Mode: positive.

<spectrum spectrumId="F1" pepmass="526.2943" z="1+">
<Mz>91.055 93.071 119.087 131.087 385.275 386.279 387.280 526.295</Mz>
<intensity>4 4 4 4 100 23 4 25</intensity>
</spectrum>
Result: Level 3: LPE 22:6 | C27H44NO7P | [M+H]+. tR 7.8 min.
Fragment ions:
526.295 = precursor
385.275 = C25H37O3+

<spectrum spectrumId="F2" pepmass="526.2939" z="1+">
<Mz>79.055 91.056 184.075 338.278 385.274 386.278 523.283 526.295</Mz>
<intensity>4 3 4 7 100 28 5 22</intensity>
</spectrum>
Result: LPE 22:6, C27H44NO7P, [M+H]+; lysophosphatidylethanolamine by its class-specific fragments. tR 7.9 min.
Fragment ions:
526.295 = precursor
385.274 = C25H37O3+

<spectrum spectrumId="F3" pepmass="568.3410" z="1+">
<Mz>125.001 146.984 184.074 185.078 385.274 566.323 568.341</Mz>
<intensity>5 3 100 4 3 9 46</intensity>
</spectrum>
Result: Ion formula C30H51NO7P+; adduct and structure open. Class: Glycerophospholipids. Estimated probability 0.99. tR 7.9 min.
Fragment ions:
568.341 = precursor
184.074 = C5H15NO4P+
125.001 = C2H6O4P+

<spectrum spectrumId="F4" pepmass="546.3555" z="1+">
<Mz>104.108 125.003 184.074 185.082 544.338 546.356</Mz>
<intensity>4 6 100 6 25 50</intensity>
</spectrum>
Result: [M+H]+ of LPC 20:3, C28H52NO7P (rule-based lipid annotation). tR 8.1 min.
Fragment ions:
546.356 = precursor
185.082 = C9H13O4+
184.074 = C5H15NO4P+

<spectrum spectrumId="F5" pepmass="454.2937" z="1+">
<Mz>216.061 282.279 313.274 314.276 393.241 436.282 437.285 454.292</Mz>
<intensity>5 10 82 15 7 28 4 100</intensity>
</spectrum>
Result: Lipid: LPE 16:0 (C21H44NO7P, [M+H]+). The spectrum gives chain length, not branching or attachment site. tR 8.2 min.
Fragment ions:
454.292 = precursor
436.282 = C21H43NO6P+ (H2O lost)
393.241 = C19H38O6P+ (C2H7NO lost)
313.274 = C19H37O3+

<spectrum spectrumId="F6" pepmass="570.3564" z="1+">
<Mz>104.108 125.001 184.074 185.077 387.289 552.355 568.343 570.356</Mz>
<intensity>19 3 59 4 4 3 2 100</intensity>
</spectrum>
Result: Fragments are those of a lysophosphatidylcholine. Mass fits LPC 22:5, C30H52NO7P, as [M+H]+. tR 8.2 min.
Fragment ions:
570.356 = precursor
387.289 = C25H39O3+
184.074 = C5H15NO4P+
125.001 = C2H6O4P+
104.108 = C5H14NO+

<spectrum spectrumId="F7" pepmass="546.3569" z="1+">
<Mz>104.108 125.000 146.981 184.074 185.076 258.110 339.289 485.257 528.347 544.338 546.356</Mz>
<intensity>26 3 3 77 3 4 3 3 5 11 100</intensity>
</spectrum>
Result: Likely formula C28H52NO7P ([M+H]+, ion C28H53NO7P+). Class: Glycerophospholipids. Estimated probability 0.98. tR 8.3 min.
Fragment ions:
546.356 = precursor
528.347 = C28H51NO6P+ (H2O lost)
339.289 = C21H39O3+
258.110 = C8H21NO6P+
184.074 = C5H15NO4P+
125.000 = C2H6O4P+
104.108 = C5H14NO+

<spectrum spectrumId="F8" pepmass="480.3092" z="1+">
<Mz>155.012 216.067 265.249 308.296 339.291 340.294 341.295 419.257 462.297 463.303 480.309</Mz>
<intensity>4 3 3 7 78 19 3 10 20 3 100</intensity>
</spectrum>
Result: Lipid: LPE 18:1 (C23H46NO7P, [M+H]+). tR 8.3 min.
Fragment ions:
480.309 = precursor
419.257 = C21H40O6P+ (C2H7NO lost)
339.291 = C21H39O3+
308.296 = C20H38NO+
155.012 = C3H8O5P+

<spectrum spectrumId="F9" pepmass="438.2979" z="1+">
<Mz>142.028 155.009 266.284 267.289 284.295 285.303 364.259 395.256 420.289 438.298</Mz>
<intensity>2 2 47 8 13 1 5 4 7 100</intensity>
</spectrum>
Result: Level 3: C21H44NO6P | [M+H]+ | LPE O-16:1 or isomer. Compound class: ether lysophosphatidylethanolamine. tR 8.4 min.
Fragment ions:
438.298 = precursor
420.289 = C21H43NO5P+ (H2O lost)
284.295 = C18H38NO+
266.284 = C18H36N+
142.028 = C2H9NO4P+

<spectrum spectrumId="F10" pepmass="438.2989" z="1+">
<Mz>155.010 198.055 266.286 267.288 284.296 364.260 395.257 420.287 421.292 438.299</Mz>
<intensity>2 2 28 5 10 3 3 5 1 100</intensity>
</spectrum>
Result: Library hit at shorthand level: LPE O-16:1 | C21H44NO6P | [M+H]+. Belongs to ether lysophosphatidylethanolamine. tR 8.4 min.
Fragment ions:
438.299 = precursor
420.287 = C21H43NO5P+ (H2O lost)
284.296 = C18H38NO+
266.286 = C18H36N+
155.010 = C3H8O5P+

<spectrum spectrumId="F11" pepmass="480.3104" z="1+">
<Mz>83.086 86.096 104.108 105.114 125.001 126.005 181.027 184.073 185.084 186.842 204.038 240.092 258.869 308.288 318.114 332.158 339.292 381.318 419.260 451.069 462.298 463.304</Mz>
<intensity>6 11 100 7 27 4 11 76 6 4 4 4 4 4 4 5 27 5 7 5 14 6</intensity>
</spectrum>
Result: Ion formula C23H47NO7P+; adduct and structure open. Class: Glycerophospholipids. Estimated probability 1.00. tR 8.4 min.
Fragment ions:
462.298 = C23H45NO6P+ (H2O lost)
339.292 = C21H39O3+
184.073 = C5H15NO4P+
181.027 = C5H10O5P+
125.001 = C2H6O4P+
104.108 = C5H14NO+
86.096 = C5H12N+
83.086 = C6H11+

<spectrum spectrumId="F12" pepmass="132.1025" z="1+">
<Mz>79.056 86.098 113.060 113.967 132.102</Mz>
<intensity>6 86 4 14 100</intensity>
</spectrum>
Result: Likely formula C6H13NO2 ([M+H]+, ion C6H14NO2+). Class: Carboxylic acids and derivatives. Estimated probability 0.98. tR 8.4 min.
Fragment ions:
132.102 = precursor
86.098 = C5H12N+ (CH2O2 lost)
Chance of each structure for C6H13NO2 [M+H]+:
Isoleucine, CCC(C)C(N)C(=O)O: 0.27
Leucine, CC(C)CC(N)C(=O)O: 0.05
none of these: 0.68

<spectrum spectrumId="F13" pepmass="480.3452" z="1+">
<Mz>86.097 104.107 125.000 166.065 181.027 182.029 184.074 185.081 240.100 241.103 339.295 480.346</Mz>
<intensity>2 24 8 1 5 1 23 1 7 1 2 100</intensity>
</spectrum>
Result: Likely formula C24H50NO6P ([M+H]+, ion C24H51NO6P+). Class: Glycerophospholipids. Estimated probability 0.99. tR 8.5 min.
Fragment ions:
480.346 = precursor
240.100 = C8H19NO5P+
184.074 = C5H15NO4P+
181.027 = C5H10O5P+
125.000 = C2H6O4P+
104.107 = C5H14NO+
86.097 = C5H12N+

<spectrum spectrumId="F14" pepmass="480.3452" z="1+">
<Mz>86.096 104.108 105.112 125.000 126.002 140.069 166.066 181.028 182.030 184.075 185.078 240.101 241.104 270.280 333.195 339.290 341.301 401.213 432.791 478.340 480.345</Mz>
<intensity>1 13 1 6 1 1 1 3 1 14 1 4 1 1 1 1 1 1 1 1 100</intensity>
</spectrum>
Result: Likely formula C24H50NO6P ([M+H]+, ion C24H51NO6P+). Class: Glycerophospholipids. Estimated probability 0.98. tR 8.5 min.
Fragment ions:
339.290 = C21H39O3+
270.280 = C17H36NO+
240.101 = C8H19NO5P+
184.075 = C5H15NO4P+
181.028 = C5H10O5P+
125.000 = C2H6O4P+
104.108 = C5H14NO+
86.096 = C5H12N+

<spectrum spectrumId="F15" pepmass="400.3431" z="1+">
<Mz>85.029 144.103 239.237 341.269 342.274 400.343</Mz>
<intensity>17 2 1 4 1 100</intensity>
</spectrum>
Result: Level 3: CAR 16:0 | C23H45NO4 | [M+H]+. tR 8.5 min.
Fragment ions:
400.343 = precursor
341.269 = C20H37O4+ (C3H9N lost)
239.237 = C16H31O+
144.103 = C7H14NO2+
85.029 = C4H5O2+

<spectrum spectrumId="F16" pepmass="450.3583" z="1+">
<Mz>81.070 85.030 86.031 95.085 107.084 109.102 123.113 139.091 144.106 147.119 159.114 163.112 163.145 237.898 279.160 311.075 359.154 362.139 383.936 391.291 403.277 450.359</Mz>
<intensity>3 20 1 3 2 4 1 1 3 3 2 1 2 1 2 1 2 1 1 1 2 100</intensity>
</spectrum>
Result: Ion formula C27H48NO4+; adduct and structure open. Estimated probability 0.97. tR 8.6 min.
Fragment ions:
450.359 = precursor
279.160 = C16H23O4+
163.112 = C11H15O+
147.119 = C11H15+
109.102 = C8H13+
95.085 = C7H11+
85.030 = C4H5O2+
81.070 = C6H9+

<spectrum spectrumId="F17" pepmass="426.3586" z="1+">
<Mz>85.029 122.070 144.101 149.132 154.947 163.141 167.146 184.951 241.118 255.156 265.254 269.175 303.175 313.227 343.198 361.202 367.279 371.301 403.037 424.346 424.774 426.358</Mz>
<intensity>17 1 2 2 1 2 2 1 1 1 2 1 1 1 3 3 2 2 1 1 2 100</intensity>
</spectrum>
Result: Ion formula C25H48NO4+; adduct and structure open. Class: Fatty Acyls. Estimated probability 0.99. tR 8.7 min.
Fragment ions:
426.358 = precursor
269.175 = C15H25O4+
265.254 = C18H33O+
85.029 = C4H5O2+

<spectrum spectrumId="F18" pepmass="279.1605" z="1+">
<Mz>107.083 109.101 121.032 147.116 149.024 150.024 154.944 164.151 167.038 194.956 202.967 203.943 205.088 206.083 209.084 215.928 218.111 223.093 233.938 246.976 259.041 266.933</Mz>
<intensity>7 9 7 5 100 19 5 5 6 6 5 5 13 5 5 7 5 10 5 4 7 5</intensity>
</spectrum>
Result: Likely formula C16H22O4 ([M+H]+, ion C16H23O4+). Class: Benzene and substituted derivatives. Estimated probability 0.95. tR 8.8 min.
Fragment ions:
149.024 = C8H5O3+
Chance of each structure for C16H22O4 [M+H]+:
Dibutyl phthalate, CCCCOC(=O)c1ccccc1C(=O)OCCCC: 0.07
Diisobutyl phthalate, CC(C)COC(=O)c1ccccc1C(=O)OCC(C)C: 0.06
none of these: 0.87

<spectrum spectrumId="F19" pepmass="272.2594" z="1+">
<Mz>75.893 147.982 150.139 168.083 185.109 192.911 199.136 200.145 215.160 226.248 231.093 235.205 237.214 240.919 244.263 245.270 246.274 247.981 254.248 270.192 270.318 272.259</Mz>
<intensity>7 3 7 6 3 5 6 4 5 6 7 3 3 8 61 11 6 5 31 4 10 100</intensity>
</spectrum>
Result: Ion formula C16H34NO2+; adduct and structure open. Estimated probability 0.96. tR 8.8 min.
Fragment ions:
272.259 = precursor
254.248 = C16H32NO+ (H2O lost)
244.263 = C15H34NO+ (CO lost)

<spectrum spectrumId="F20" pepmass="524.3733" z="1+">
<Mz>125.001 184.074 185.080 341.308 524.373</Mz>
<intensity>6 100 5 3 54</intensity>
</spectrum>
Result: Ion formula C26H55NO7P+; adduct and structure open. Class: Glycerophospholipids. Estimated probability 1.00. tR 8.9 min.
Fragment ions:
524.373 = precursor
184.074 = C5H15NO4P+

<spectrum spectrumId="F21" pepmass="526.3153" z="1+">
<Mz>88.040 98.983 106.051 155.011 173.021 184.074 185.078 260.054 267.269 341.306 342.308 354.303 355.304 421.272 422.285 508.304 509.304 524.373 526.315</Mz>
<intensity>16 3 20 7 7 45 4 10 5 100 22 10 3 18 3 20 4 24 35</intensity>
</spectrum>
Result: [M+H]+ of LPS 18:0, C24H48NO9P. Estimated probability 0.91. tR 9.0 min.
Fragment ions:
526.315 = precursor
508.304 = C24H47NO8P+ (H2O lost)
421.272 = C21H42O6P+
354.303 = C21H40NO3+
341.306 = C21H41O3+
267.269 = C18H35O+
260.054 = C6H15NO8P+
184.074 = C5H15NO4P+
173.021 = C3H10O6P+
155.011 = C3H8O5P+
106.051 = C3H8NO3+
88.040 = C3H6NO2+

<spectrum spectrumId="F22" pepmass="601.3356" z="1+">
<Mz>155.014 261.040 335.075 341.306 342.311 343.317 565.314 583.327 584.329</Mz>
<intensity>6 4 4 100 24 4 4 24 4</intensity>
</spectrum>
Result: [M+H]+ of LPI 18:0, C27H53O12P. Estimated probability 0.94. tR 9.0 min.
Fragment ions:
583.327 = C27H52O11P+ (H2O lost)
565.314 = C27H50O10P+ (2 H2O lost)
341.306 = C21H41O3+

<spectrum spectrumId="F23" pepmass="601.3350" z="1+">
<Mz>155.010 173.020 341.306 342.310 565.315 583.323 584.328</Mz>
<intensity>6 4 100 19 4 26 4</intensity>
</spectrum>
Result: [M+H]+ of LPI 18:0, C27H53O12P. Estimated probability 0.94. tR 9.0 min.
Fragment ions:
583.323 = C27H52O11P+ (H2O lost)
341.306 = C21H41O3+
155.010 = C3H8O5P+

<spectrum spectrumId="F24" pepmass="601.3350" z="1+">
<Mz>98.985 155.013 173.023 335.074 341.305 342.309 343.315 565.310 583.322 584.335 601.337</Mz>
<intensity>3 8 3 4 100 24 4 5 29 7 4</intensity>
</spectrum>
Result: [M+H]+ of LPI 18:0, C27H53O12P. Estimated probability 0.94. tR 9.0 min.
Fragment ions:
601.337 = precursor
341.305 = C21H41O3+
335.074 = C9H20O11P+

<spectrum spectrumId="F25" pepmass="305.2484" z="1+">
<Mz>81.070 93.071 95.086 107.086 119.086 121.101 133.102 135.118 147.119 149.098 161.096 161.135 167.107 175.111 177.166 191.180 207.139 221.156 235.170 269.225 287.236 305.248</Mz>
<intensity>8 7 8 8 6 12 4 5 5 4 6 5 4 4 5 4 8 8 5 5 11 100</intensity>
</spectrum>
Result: Ion formula C20H33O2+; adduct and structure open. Class: Fatty Acyls. Estimated probability 1.00. tR 10.1 min.
Fragment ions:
305.248 = precursor
287.236 = C20H31O+ (H2O lost)
235.170 = C15H23O2+ (C5H10 lost)
207.139 = C13H19O2+ (C7H14 lost)
191.180 = C14H23+
175.111 = C12H15O+
167.107 = C10H15O2+
161.096 = C11H13O+
135.118 = C10H15+
133.102 = C10H13+
121.101 = C9H13+
119.086 = C9H11+
107.086 = C8H11+
95.086 = C7H11+
93.071 = C7H9+
81.070 = C6H9+

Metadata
Source: Mus musculus
MS platform: maXis
Treatment: control with PIC
Material: placenta
Dataset: CalTech murine model autism study
MassIVE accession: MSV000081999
